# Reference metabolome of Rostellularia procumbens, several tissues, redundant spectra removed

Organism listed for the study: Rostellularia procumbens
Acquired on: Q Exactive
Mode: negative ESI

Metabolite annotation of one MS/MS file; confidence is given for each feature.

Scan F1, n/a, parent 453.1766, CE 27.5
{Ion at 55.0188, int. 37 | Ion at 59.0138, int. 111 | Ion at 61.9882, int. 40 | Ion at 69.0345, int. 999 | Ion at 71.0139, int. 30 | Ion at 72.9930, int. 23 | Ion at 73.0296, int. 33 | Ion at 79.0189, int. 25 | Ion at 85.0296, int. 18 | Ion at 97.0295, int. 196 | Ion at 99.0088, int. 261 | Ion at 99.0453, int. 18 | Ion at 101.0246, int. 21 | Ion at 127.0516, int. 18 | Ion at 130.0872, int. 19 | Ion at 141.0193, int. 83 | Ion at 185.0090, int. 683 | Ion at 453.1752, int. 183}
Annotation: Formula only (level 4): C22H30O10, [M-H]-.
Peak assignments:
  59.0138 C2H3O2-
  69.0345 C4H5O-
  97.0295 C5H5O2-
  99.0088 C4H3O3-
  141.0193 C6H5O4-
  185.0090 C7H5O6-
  453.1752 C22H29O10- precursor

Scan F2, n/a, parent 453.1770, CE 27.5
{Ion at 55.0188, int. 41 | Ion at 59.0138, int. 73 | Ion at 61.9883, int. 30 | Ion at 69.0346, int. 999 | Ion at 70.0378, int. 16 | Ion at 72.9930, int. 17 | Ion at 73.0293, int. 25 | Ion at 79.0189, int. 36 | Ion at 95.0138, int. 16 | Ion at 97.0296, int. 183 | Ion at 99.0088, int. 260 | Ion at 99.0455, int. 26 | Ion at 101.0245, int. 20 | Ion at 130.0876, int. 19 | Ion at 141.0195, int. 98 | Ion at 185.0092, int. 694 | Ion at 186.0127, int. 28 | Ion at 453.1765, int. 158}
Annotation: C22H29O10- fits the precursor and fragments; [M-H]- of C22H30O10. Structure not assigned.
Peak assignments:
  55.0188 C3H3O-
  59.0138 C2H3O2-
  69.0346 C4H5O-
  97.0296 C5H5O2-
  99.0088 C4H3O3-
  141.0195 C6H5O4-
  185.0092 C7H5O6-
  453.1765 C22H29O10- precursor

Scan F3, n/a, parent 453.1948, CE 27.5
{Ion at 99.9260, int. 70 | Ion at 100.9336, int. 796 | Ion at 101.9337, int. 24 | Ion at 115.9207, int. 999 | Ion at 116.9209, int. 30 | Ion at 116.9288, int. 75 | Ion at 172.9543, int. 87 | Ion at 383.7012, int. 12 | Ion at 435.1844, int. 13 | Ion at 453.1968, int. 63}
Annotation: Unknown.

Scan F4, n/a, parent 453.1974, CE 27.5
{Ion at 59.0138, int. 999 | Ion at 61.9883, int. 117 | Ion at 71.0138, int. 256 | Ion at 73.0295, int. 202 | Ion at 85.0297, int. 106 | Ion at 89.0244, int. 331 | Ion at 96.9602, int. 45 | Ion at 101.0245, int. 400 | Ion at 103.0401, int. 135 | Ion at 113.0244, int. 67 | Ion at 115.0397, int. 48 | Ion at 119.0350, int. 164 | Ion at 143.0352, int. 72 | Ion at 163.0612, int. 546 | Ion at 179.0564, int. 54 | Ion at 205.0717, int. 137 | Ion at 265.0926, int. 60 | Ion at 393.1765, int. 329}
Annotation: The ion is C19H33O12-. Estimated probability 1.00.
Peak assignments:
  59.0138 C2H3O2-
  71.0138 C3H3O2-
  73.0295 C3H5O2-
  85.0297 C4H5O2-
  89.0244 C3H5O3-
  101.0245 C4H5O3-
  103.0401 C4H7O3-
  113.0244 C5H5O3-
  115.0397 C5H7O3-
  119.0350 C4H7O4-
  143.0352 C6H7O4-
  163.0612 C6H11O5-
  179.0564 C6H11O6-
  205.0717 C8H13O6-
  265.0926 C10H17O8- (loss of C9H16O4)
  393.1765 C17H29O10- (loss of C2H4O2)

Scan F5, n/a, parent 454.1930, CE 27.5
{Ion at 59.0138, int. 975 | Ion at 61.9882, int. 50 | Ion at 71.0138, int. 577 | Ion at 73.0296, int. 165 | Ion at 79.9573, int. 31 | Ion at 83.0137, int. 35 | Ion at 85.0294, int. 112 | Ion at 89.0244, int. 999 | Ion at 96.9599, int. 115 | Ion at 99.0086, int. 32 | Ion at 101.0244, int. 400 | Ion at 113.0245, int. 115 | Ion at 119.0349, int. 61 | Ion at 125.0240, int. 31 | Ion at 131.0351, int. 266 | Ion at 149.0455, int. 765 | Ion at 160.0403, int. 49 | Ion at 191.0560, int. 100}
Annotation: The ion is C18H32NO12-. Estimated probability 0.90.
Peak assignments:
  59.0138 C2H3O2-
  71.0138 C3H3O2-
  73.0296 C3H5O2-
  85.0294 C4H5O2-
  89.0244 C3H5O3-
  101.0244 C4H5O3-
  113.0245 C5H5O3-
  119.0349 C4H7O4-
  131.0351 C5H7O4-
  149.0455 C5H9O5-
  160.0403 C9H6NO2-
  191.0560 C7H11O6-
